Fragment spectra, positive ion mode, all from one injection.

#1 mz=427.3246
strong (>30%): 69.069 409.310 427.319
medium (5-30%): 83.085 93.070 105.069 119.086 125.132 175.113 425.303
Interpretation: The ion is C28H43O3+. Estimated probability 0.99. RT 617 s.
Peak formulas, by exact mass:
- 69.069 = C5H9+
- 83.085 = C6H11+
- 93.070 = C7H9+
- 105.069 = C8H9+
- 119.086 = C9H11+
- 125.132 = C9H17+
- 175.113 = C12H15O+
- 409.310 = C28H41O2+ loss of H2O
- 427.319 = C28H43O3+ (precursor)

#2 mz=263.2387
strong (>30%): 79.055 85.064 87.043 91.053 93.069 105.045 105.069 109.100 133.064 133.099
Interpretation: The ion is C18H31O+. Estimated probability 1.00. RT 617 s.
Peak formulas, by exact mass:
- 79.055 = C6H7+
- 85.064 = C5H9O+
- 91.053 = C7H7+
- 93.069 = C7H9+
- 105.069 = C8H9+

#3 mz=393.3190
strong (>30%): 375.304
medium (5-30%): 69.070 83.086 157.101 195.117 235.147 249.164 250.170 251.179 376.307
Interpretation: The ion is C28H41O+. Estimated probability 0.97. RT 635 s.
Peak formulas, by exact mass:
- 69.070 = C5H9+
- 83.086 = C6H11+
- 157.101 = C12H13+
- 195.117 = C15H15+
- 235.147 = C18H19+
- 249.164 = C19H21+
- 250.170 = C19H22+•
- 251.179 = C19H23+
- 375.304 = C28H39+ loss of H2O

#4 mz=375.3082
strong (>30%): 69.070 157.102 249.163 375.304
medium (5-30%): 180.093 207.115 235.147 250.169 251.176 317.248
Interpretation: The ion is C28H39+. Estimated probability 1.00. RT 636 s.
Peak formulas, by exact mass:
- 69.070 = C5H9+
- 157.102 = C12H13+
- 180.093 = C14H12+•
- 235.147 = C18H19+
- 249.163 = C19H21+
- 375.304 = C28H39+ (precursor)

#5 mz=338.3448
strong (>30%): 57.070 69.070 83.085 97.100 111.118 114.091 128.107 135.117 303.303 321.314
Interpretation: Likely formula C22H43NO ([M+H]+, ion C22H44NO+). Class: Fatty Acyls. Estimated probability 0.96. RT 637 s.
Peak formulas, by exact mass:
- 57.070 = C4H9+
- 69.070 = C5H9+
- 83.085 = C6H11+
- 97.100 = C7H13+
- 111.118 = C8H15+
- 114.091 = C6H12NO+
- 128.107 = C7H14NO+
- 135.117 = C10H15+
- 303.303 = C22H39+ loss of H2O + NH3
- 321.314 = C22H41O+ loss of NH3

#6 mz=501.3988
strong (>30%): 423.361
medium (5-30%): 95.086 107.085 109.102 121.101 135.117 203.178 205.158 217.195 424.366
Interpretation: The ion is C32H53O4+. Estimated probability 1.00. RT 642 s.
Peak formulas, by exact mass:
- 95.086 = C7H11+
- 107.085 = C8H11+
- 109.102 = C8H13+
- 121.101 = C9H13+
- 135.117 = C10H15+
- 203.178 = C15H23+
- 205.158 = C14H21O+
- 217.195 = C16H25+
- 423.361 = C30H47O+ loss of C2H6O3

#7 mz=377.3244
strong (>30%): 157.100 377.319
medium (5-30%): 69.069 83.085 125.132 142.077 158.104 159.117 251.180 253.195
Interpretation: The ion is C28H41+. Estimated probability 0.99. RT 652 s.
Chance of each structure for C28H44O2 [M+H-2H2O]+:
- CC1=C(C=CC2=CCCC3(C)C2CCC3C(C)C=CC(C)C(C)C)CC(O)CC1O: 0.06
- CC(C)C(C)C=CC(C)C1CCC2C3=C(CCC21C)C1(C)CCC(O)CC1(O)C=C3 (in silico): 0.05
- something else: 0.89
Peak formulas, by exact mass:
- 69.069 = C5H9+
- 83.085 = C6H11+
- 125.132 = C9H17+
- 142.077 = C11H10+•
- 157.100 = C12H13+
- 159.117 = C12H15+
- 251.180 = C19H23+
- 253.195 = C19H25+
- 377.319 = C28H41+ (precursor)

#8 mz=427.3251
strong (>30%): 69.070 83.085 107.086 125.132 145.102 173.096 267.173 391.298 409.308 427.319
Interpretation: The ion is C28H43O3+. Class: Steroids and steroid derivatives. Estimated probability 0.91. RT 656 s.
Peak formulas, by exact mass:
- 69.070 = C5H9+
- 83.085 = C6H11+
- 107.086 = C8H11+
- 125.132 = C9H17+
- 173.096 = C12H13O+
- 267.173 = C19H23O+
- 391.298 = C28H39O+ loss of 2 H2O
- 409.308 = C28H41O2+ loss of H2O
- 427.319 = C28H43O3+ (precursor)

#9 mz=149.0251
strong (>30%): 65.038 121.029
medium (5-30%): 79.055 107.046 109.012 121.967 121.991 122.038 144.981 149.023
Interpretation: The ion is C8H5O3+. Estimated probability 1.00. RT 662 s.
Peak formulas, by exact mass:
- 65.038 = C5H5+ loss of C3O3
- 121.029 = C7H5O2+ loss of CO
- 149.023 = C8H5O3+ (precursor)

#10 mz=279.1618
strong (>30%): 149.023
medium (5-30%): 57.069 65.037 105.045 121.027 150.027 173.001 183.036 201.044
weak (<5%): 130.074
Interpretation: Likely formula C16H22O4 ([M+H]+, ion C16H23O4+). Class: Benzene and substituted derivatives. Estimated probability 0.90. RT 663 s.
Chance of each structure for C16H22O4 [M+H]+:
- Octyl hydrogen phthalate, CCCCCCCCOC(=O)c1ccccc1C(=O)O: 0.24
- Butyl isobutyl phthalate, CCCCOC(=O)c1ccccc1C(=O)OCC(C)C: 0.10
- Diisobutyl phthalate, CC(C)COC(=O)c1ccccc1C(=O)OCC(C)C: 0.06
- Dibutyl phthalate, CCCCOC(=O)c1ccccc1C(=O)OCCCC: 0.05
- 2-(2-methylheptoxycarbonyl)benzoic acid, CCCCCC(C)COC(=O)c1ccccc1C(=O)O: 0.05
- something else: 0.50
Peak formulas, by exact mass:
- 57.069 = C4H9+
- 65.037 = C5H5+
- 121.027 = C7H5O2+
- 149.023 = C8H5O3+

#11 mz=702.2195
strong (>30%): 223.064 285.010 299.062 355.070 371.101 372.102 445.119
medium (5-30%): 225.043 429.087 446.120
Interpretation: No annotation. RT 670 s.

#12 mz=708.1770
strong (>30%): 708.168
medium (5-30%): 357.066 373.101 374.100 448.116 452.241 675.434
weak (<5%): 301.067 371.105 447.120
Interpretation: No confident match or formula. RT 671 s.

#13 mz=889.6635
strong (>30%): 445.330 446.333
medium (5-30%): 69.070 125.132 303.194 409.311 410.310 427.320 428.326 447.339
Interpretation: The ion is C56H89O8+. Estimated probability 0.98. RT 678 s.
Peak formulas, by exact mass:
- 69.070 = C5H9+
- 125.132 = C9H17+
- 303.194 = C19H27O3+
- 409.311 = C28H41O2+
- 427.320 = C28H43O3+
- 445.330 = C28H45O4+

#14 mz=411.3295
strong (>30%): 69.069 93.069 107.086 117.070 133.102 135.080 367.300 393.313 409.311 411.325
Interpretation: The ion is C28H43O2+. Class: Steroids and steroid derivatives. Estimated probability 1.00. RT 680 s.
Chance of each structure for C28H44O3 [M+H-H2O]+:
- Ergosterol peroxide, CC(C)C(C)C=CC(C)C1CCC2C1(C)CCC1C23C=CC2(CC(O)CCC12C)OO3: 0.08
- CC(C)C(C)C=CC(C)C1CCC2C(=CC3OOCC4=C3CC(O)CC4)CCCC21C: 0.05
- something else: 0.87
Peak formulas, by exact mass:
- 69.069 = C5H9+
- 93.069 = C7H9+
- 107.086 = C8H11+
- 117.070 = C9H9+
- 133.102 = C10H13+
- 135.080 = C9H11O+
- 367.300 = C26H39O+ loss of C2H4O
- 393.313 = C28H41O+ loss of H2O
- 411.325 = C28H43O2+ (precursor)

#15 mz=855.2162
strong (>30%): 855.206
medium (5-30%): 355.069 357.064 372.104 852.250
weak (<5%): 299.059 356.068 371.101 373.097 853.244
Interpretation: Not annotated. RT 715 s.

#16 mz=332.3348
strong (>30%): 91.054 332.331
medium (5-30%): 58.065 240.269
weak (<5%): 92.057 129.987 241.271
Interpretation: Benzyl-dimethyl-tetradecylammonium, CCCCCCCCCCCCCC[N+](C)(C)Cc1ccccc1 or a close isomer (C23H42N, [M]+). Class: Benzene and substituted derivatives. Estimated probability 0.97. RT 725 s.
Chance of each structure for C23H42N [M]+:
- Benzyl-dimethyl-tetradecylammonium, CCCCCCCCCCCCCC[N+](C)(C)Cc1ccccc1: 0.97
- something else: 0.03
Peak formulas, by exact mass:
- 58.065 = C3H8N+
- 91.054 = C7H7+
- 240.269 = C16H34N+ loss of C7H8
- 332.331 = C23H42N+ (precursor)

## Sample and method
Organism: Stachybotrys
Acquired on: Xevo G2 Q-Tof
Project: Stachybotrys at
Tags: spirolactans
